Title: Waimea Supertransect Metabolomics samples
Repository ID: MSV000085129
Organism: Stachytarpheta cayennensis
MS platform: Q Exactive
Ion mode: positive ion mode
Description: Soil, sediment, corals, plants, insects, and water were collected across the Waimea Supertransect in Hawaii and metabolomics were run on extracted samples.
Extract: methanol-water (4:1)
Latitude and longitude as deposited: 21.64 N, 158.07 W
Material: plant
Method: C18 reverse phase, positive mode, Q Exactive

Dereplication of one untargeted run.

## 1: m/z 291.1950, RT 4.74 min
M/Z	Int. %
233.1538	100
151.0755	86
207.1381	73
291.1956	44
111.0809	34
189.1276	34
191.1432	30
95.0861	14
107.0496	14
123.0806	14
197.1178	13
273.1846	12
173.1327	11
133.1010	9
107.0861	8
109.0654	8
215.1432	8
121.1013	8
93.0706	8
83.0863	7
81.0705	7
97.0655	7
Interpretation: The ion is C18H27O3+.
Peak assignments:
  291.1956 C18H27O3+ (precursor)
  273.1846 C18H25O2+ (H2O lost)
  233.1538 C15H21O2+ (C3H6O lost)
  215.1432 C15H19O+ (C3H8O2 lost)
  207.1381 C13H19O2+ (C5H8O lost)
  197.1178 C11H17O3+ (C7H10 lost)
  191.1432 C13H19O+
  189.1276 C13H17O+
  173.1327 C13H17+
  151.0755 C9H11O2+
  133.1010 C10H13+
  123.0806 C8H11O+
  121.1013 C9H13+
  111.0809 C7H11O+
  109.0654 C7H9O+
  107.0861 C8H11+
  107.0496 C7H7O+
  97.0655 C6H9O+
  95.0861 C7H11+
  93.0706 C7H9+
  83.0863 C6H11+
  81.0705 C6H9+

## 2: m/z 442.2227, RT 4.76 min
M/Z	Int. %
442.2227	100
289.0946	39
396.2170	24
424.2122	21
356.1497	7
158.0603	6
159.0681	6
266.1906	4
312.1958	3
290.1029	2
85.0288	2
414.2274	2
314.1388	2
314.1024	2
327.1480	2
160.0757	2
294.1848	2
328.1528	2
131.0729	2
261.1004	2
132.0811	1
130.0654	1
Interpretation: Ion formula probably C25H32NO6+.
Peak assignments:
  442.2227 C25H32NO6+ (precursor)
  424.2122 C25H30NO5+ (H2O lost)
  414.2274 C24H32NO5+ (CO lost)
  396.2170 C24H30NO4+ (CH2O2 lost)
  356.1497 C20H22NO5+ (C5H10O lost)
  314.1388 C18H20NO4+
  314.1024 C17H16NO5+
  312.1958 C20H26NO2+
  294.1848 C20H24NO+
  290.1029 C15H16NO5+
  289.0946 C15H15NO5+•
  266.1906 C19H24N+
  160.0757 C10H10NO+
  159.0681 C10H9NO+•
  158.0603 C10H8NO+
  85.0288 C4H5O2+

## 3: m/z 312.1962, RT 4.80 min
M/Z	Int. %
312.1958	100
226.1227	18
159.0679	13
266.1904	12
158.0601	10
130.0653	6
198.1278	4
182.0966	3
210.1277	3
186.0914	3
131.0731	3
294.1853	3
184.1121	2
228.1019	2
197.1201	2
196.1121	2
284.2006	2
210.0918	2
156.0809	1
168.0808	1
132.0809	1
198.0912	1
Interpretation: The ion is C20H26NO2+.
Peak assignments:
  312.1958 C20H26NO2+ (precursor)
  294.1853 C20H24NO+ (H2O lost)
  284.2006 C19H26NO+ (CO lost)
  266.1904 C19H24N+ (CH2O2 lost)
  228.1019 C14H14NO2+ (C6H12 lost)
  226.1227 C15H16NO+ (C5H10O lost)
  210.1277 C15H16N+
  210.0918 C14H12NO+
  198.1278 C14H16N+
  198.0912 C13H12NO+
  197.1201 C14H15N+•
  196.1121 C14H14N+
  186.0914 C12H12NO+
  184.1121 C13H14N+
  182.0966 C13H12N+
  168.0808 C12H10N+
  159.0679 C10H9NO+•
  158.0601 C10H8NO+
  156.0809 C11H10N+
  132.0809 C9H10N+
  131.0731 C9H9N+•
  130.0653 C9H8N+

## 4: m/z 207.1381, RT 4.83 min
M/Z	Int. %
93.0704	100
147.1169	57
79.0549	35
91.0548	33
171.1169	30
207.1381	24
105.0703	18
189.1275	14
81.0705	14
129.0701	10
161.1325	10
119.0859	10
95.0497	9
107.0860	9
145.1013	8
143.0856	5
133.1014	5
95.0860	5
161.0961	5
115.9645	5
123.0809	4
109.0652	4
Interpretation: The ion is C13H19O2+.
Peak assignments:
  207.1381 C13H19O2+ (precursor)
  189.1275 C13H17O+ (H2O lost)
  171.1169 C13H15+ (2 H2O lost)
  161.1325 C12H17+ (CH2O2 lost)
  161.0961 C11H13O+ (C2H6O lost)
  147.1169 C11H15+ (C2H4O2 lost)
  145.1013 C11H13+ (C2H6O2 lost)
  143.0856 C11H11+ (C2H8O2 lost)
  133.1014 C10H13+ (C3H6O2 lost)
  129.0701 C10H9+ (C3H10O2 lost)
  119.0859 C9H11+ (C4H8O2 lost)
  107.0860 C8H11+
  105.0703 C8H9+
  95.0860 C7H11+
  95.0497 C6H7O+
  93.0704 C7H9+
  91.0548 C7H7+
  81.0705 C6H9+
  79.0549 C6H7+

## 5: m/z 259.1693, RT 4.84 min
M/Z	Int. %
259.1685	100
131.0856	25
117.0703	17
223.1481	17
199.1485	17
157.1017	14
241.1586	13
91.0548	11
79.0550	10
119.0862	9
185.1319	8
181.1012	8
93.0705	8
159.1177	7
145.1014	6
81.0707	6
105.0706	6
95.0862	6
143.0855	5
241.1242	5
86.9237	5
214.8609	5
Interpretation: The ion is C17H23O2+.
Peak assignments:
  259.1685 C17H23O2+ (precursor)
  241.1586 C17H21O+ (H2O lost)
  223.1481 C17H19+ (2 H2O lost)
  199.1485 C15H19+ (C2H4O2 lost)
  181.1012 C14H13+ (C3H10O2 lost)
  159.1177 C12H15+
  157.1017 C12H13+
  145.1014 C11H13+
  143.0855 C11H11+
  131.0856 C10H11+
  119.0862 C9H11+
  117.0703 C9H9+
  105.0706 C8H9+
  95.0862 C7H11+
  93.0705 C7H9+
  91.0548 C7H7+
  81.0707 C6H9+
  79.0550 C6H7+

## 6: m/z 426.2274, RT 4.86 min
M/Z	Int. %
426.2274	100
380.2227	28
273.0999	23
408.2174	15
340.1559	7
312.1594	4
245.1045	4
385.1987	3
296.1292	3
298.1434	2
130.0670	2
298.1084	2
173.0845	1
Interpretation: The ion is C25H32NO5+.
Peak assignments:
  426.2274 C25H32NO5+ (precursor)
  408.2174 C25H30NO4+ (H2O lost)
  380.2227 C24H30NO3+ (CH2O2 lost)
  340.1559 C20H22NO4+ (C5H10O lost)
  312.1594 C19H22NO3+
  298.1434 C18H20NO3+
  298.1084 C17H16NO4+
  296.1292 C18H18NO3+
  273.0999 C15H15NO4+•
  245.1045 C14H15NO3+•

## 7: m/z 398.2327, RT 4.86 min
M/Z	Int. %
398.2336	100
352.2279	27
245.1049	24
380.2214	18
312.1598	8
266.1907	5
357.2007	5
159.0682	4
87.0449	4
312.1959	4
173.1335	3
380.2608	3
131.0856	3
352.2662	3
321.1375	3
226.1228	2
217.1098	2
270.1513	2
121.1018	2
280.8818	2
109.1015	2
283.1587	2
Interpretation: The ion is C24H32NO4+.
Chance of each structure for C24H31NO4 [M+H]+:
  Altercrasin E, CC=CC1C=C2C=CC3CC(C)CCC3C2(C)C(=O)C12C(=O)NC(C(C)O)C2=O: 19%
  not listed: 81%
Peak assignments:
  398.2336 C24H32NO4+ (precursor)
  352.2279 C23H30NO2+ (CH2O2 lost)
  312.1959 C20H26NO2+ (C4H6O2 lost)
  312.1598 C19H22NO3+ (C5H10O lost)
  266.1907 C19H24N+
  245.1049 C14H15NO3+•
  226.1228 C15H16NO+
  173.1335 C13H17+
  159.0682 C10H9NO+•
  131.0856 C10H11+
  121.1018 C9H13+
  109.1015 C8H13+
  87.0449 C4H7O2+

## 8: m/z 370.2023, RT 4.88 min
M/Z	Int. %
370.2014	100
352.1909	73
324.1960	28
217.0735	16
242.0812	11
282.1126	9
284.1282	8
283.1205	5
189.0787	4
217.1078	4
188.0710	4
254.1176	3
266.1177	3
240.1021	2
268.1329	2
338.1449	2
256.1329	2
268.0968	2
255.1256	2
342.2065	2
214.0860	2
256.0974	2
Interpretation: Ion formula probably C22H28NO4+.
Peak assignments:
  370.2014 C22H28NO4+ (precursor)
  352.1909 C22H26NO3+ (H2O lost)
  324.1960 C21H26NO2+ (CH2O2 lost)
  284.1282 C17H18NO3+ (C5H10O lost)
  282.1126 C17H16NO3+ (C5H12O lost)
  254.1176 C16H16NO2+
  242.0812 C14H12NO3+
  217.0735 C12H11NO3+•
  188.0710 C11H10NO2+

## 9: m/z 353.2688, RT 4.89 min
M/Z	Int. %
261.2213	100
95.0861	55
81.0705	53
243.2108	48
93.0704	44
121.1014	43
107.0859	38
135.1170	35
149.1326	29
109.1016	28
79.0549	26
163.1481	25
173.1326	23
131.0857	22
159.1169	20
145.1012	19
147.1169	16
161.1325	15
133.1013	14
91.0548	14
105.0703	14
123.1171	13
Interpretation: The ion is C21H37O4+. Class: Fatty Acyls.
Peak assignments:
  261.2213 C18H29O+ (C3H8O3 lost)
  243.2108 C18H27+
  173.1326 C13H17+
  163.1481 C12H19+
  161.1325 C12H17+
  159.1169 C12H15+
  149.1326 C11H17+
  147.1169 C11H15+
  145.1012 C11H13+
  135.1170 C10H15+
  133.1013 C10H13+
  131.0857 C10H11+
  123.1171 C9H15+
  121.1014 C9H13+
  109.1016 C8H13+
  107.0859 C8H11+
  105.0703 C8H9+
  95.0861 C7H11+
  93.0704 C7H9+
  91.0548 C7H7+
  81.0705 C6H9+
  79.0549 C6H7+

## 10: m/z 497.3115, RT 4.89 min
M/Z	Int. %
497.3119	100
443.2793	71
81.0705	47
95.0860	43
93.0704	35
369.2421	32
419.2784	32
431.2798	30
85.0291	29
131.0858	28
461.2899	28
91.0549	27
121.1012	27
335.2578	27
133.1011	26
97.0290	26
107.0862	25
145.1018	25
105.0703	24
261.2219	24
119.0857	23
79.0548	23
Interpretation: The ion is C27H45O8+.
Peak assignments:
  497.3119 C27H45O8+ (precursor)
  461.2899 C27H41O6+ (2 H2O lost)
  443.2793 C27H39O5+ (3 H2O lost)
  431.2798 C26H39O5+ (CH6O3 lost)
  369.2421 C24H33O3+
  335.2578 C21H35O3+
  261.2219 C18H29O+
  145.1018 C11H13+
  133.1011 C10H13+
  131.0858 C10H11+
  121.1012 C9H13+
  119.0857 C9H11+
  107.0862 C8H11+
  105.0703 C8H9+
  97.0290 C5H5O2+
  95.0860 C7H11+
  93.0704 C7H9+
  91.0549 C7H7+
  85.0291 C4H5O2+
  81.0705 C6H9+
  79.0548 C6H7+

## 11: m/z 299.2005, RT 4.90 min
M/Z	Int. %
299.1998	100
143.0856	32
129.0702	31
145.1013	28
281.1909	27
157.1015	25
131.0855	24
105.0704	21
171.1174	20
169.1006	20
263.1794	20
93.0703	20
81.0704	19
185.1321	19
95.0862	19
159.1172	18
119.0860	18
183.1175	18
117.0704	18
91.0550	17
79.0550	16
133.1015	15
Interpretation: The ion is C20H27O2+.
Peak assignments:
  299.1998 C20H27O2+ (precursor)
  281.1909 C20H25O+ (H2O lost)
  263.1794 C20H23+ (2 H2O lost)
  185.1321 C14H17+
  183.1175 C14H15+
  171.1174 C13H15+
  159.1172 C12H15+
  157.1015 C12H13+
  145.1013 C11H13+
  143.0856 C11H11+
  133.1015 C10H13+
  131.0855 C10H11+
  129.0702 C10H9+
  119.0860 C9H11+
  117.0704 C9H9+
  105.0704 C8H9+
  95.0862 C7H11+
  93.0703 C7H9+
  91.0550 C7H7+
  81.0704 C6H9+
  79.0550 C6H7+

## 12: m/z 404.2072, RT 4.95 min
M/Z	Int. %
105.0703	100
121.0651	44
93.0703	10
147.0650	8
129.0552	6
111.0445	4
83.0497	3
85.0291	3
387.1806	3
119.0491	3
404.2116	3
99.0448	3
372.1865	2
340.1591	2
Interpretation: Likely formula C22H26O6 ([M+NH4]+, ion C22H30NO6+).
Chance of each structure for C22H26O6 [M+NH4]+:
  Cc1ccc(C2OC3COC(c4ccc(C)cc4)OC3C(C(O)CO)O2)cc1: 47%
  Cc1ccc(C2OCC(C(O)C(O)C3COC(c4ccc(C)cc4)O3)O2)cc1: 9%
  Cc1ccccc1C1OC2COC(c3ccccc3C)OC2C(C(O)CO)O1: 4%
  Cc1ccc(C2OCC(C3OC(c4ccc(C)cc4)OC3C(O)CO)O2)cc1: 3%
  not listed: 37%
Peak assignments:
  404.2116 C22H30NO6+ (precursor)
  147.0650 C6H11O4+
  129.0552 C6H9O3+
  121.0651 C8H9O+
  105.0703 C8H9+
  93.0703 C7H9+

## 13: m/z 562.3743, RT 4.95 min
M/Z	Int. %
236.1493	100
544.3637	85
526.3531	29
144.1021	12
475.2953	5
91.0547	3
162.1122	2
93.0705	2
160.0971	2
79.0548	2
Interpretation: The ion is C32H52NO7+.
Peak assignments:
  544.3637 C32H50NO6+ (H2O lost)
  526.3531 C32H48NO5+ (2 H2O lost)
  236.1493 C10H22NO5+
  144.1021 C7H14NO2+

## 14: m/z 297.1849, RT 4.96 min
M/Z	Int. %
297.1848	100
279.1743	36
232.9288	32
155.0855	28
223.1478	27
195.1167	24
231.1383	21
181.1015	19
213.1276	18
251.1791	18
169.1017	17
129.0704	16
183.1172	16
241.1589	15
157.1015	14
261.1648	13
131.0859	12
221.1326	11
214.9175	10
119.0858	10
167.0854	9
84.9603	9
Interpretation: The ion is C20H25O2+.
Peak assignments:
  297.1848 C20H25O2+ (precursor)
  279.1743 C20H23O+ (H2O lost)
  261.1648 C20H21+ (2 H2O lost)
  251.1791 C19H23+ (CH2O2 lost)
  241.1589 C17H21O+ (C3H4O lost)
  231.1383 C15H19O2+ (C5H6 lost)
  223.1478 C17H19+ (C3H6O2 lost)
  221.1326 C17H17+ (C3H8O2 lost)
  213.1276 C15H17O+ (C5H8O lost)
  195.1167 C15H15+
  183.1172 C14H15+
  181.1015 C14H13+
  169.1017 C13H13+
  167.0854 C13H11+
  157.1015 C12H13+
  155.0855 C12H11+
  131.0859 C10H11+
  129.0704 C10H9+
  119.0858 C9H11+

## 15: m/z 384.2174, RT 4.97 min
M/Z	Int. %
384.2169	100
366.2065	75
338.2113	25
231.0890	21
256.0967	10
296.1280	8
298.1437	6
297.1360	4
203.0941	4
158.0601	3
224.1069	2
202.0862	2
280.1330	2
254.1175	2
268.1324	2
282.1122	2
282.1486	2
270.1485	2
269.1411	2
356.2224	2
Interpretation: The ion is C23H30NO4+.
Peak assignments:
  384.2169 C23H30NO4+ (precursor)
  366.2065 C23H28NO3+ (H2O lost)
  338.2113 C22H28NO2+ (CH2O2 lost)
  298.1437 C18H20NO3+ (C5H10O lost)
  296.1280 C18H18NO3+ (C5H12O lost)
  256.0967 C15H14NO3+
  231.0890 C13H13NO3+•

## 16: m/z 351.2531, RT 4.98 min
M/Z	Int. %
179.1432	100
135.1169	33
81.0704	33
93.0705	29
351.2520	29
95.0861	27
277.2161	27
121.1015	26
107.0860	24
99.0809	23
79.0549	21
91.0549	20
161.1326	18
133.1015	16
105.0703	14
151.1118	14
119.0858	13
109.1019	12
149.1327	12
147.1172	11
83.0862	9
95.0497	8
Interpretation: The ion is C21H35O4+.
Peak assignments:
  351.2520 C21H35O4+ (precursor)
  277.2161 C18H29O2+ (C3H6O2 lost)
  179.1432 C12H19O+
  161.1326 C12H17+
  151.1118 C10H15O+
  149.1327 C11H17+
  147.1172 C11H15+
  135.1169 C10H15+
  133.1015 C10H13+
  121.1015 C9H13+
  119.0858 C9H11+
  109.1019 C8H13+
  107.0860 C8H11+
  105.0703 C8H9+
  99.0809 C6H11O+
  95.0861 C7H11+
  95.0497 C6H7O+
  93.0705 C7H9+
  91.0549 C7H7+
  83.0862 C6H11+
  81.0704 C6H9+
  79.0549 C6H7+

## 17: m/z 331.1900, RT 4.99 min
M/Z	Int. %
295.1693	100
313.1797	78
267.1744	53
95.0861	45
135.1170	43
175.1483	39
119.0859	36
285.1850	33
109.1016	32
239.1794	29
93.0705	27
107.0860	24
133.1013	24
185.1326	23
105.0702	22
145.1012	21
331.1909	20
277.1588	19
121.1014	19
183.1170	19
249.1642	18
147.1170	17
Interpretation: The ion is C20H27O4+.
Peak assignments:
  331.1909 C20H27O4+ (precursor)
  313.1797 C20H25O3+ (H2O lost)
  295.1693 C20H23O2+ (2 H2O lost)
  285.1850 C19H25O2+ (CH2O2 lost)
  277.1588 C20H21O+ (3 H2O lost)
  267.1744 C19H23O+ (CH2O2 + H2O lost)
  249.1642 C19H21+ (CH6O4 lost)
  239.1794 C18H23+ (C2H4O4 lost)
  185.1326 C14H17+
  183.1170 C14H15+
  175.1483 C13H19+
  147.1170 C11H15+
  145.1012 C11H13+
  135.1170 C10H15+
  133.1013 C10H13+
  121.1014 C9H13+
  119.0859 C9H11+
  109.1016 C8H13+
  107.0860 C8H11+
  105.0702 C8H9+
  95.0861 C7H11+
  93.0705 C7H9+

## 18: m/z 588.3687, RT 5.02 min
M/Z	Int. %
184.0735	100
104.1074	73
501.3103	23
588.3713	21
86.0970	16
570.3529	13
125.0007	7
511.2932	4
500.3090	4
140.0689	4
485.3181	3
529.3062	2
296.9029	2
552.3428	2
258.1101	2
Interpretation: Lipid PC 22:3 (C30H54NO8P, [M+H]+); chains and positions are not fixed.
Peak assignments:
  588.3713 C30H55NO8P+ (precursor)
  184.0735 C5H15NO4P+
  125.0007 C2H6O4P+
  104.1074 C5H14NO+
  86.0970 C5H12N+

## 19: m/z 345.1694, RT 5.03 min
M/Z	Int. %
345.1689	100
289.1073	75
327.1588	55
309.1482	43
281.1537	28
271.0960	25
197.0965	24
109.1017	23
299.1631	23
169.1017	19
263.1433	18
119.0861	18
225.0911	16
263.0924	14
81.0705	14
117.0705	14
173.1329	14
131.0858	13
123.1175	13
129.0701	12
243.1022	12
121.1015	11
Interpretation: The ion is C20H25O5+.
Peak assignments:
  345.1689 C20H25O5+ (precursor)
  327.1588 C20H23O4+ (H2O lost)
  309.1482 C20H21O3+ (2 H2O lost)
  289.1073 C16H17O5+ (C4H8 lost)
  281.1537 C19H21O2+ (CH2O2 + H2O lost)
  263.1433 C19H19O+ (CH6O4 lost)
  263.0924 C14H15O5+ (C6H10 lost)
  243.1022 C15H15O3+
  225.0911 C15H13O2+
  197.0965 C14H13O+
  173.1329 C13H17+
  169.1017 C13H13+
  131.0858 C10H11+
  129.0701 C10H9+
  123.1175 C9H15+
  121.1015 C9H13+
  119.0861 C9H11+
  117.0705 C9H9+
  109.1017 C8H13+
  81.0705 C6H9+

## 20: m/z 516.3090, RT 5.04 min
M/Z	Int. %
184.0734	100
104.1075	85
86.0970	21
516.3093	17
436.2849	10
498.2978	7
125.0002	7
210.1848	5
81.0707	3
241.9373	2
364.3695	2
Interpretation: Lipid: LPC 18:4 (C26H46NO7P, [M+H]+).
Peak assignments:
  516.3093 C26H47NO7P+ (precursor)
  498.2978 C26H45NO6P+ (H2O lost)
  436.2849 C21H43NO6P+ (C5H4O lost)
  184.0734 C5H15NO4P+
  125.0002 C2H6O4P+
  104.1075 C5H14NO+
  86.0970 C5H12N+
